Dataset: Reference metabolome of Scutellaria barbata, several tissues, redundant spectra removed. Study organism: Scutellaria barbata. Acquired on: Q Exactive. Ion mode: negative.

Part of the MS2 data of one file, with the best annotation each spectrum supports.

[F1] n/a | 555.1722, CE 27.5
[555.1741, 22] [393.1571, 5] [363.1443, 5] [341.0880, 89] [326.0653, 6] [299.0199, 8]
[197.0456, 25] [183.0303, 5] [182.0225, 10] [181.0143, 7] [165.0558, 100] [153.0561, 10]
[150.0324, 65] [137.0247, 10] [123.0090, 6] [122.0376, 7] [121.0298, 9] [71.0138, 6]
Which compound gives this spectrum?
Peaks explained: 341.0880 C15H17O9-, 197.0456 C9H9O5-, 165.0558 C9H9O3-, 153.0561 C8H9O3-, 137.0247 C7H5O3-, 121.0298 C7H5O2-. Likely formula C25H32O14 ([M-H]-, ion C25H31O14-).
Possible structures for C25H32O14 [M-H]- (probability): COc1cc(C(O)C(O)CO)ccc1OC1OC(COC(=O)c2cc(OC)c(O)c(OC)c2)C(O)C(O)C1O (in silico) 0.11; other 0.89

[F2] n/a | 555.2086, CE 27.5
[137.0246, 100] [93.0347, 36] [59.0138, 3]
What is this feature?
Assigned ions: 137.0246 C7H5O3-, 93.0347 C6H5O-. Likely formula C26H36O13 ([M-H]-, ion C26H35O13-).

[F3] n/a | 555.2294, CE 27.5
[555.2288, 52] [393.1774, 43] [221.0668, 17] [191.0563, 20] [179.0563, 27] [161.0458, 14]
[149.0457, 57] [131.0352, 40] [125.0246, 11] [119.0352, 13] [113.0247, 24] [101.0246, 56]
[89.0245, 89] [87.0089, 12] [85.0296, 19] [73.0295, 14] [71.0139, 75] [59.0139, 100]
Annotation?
Fragments: 89.0245 C3H5O3-, 71.0139 C3H3O2-, 59.0139 C2H3O2-. The ion is C23H39O15-.
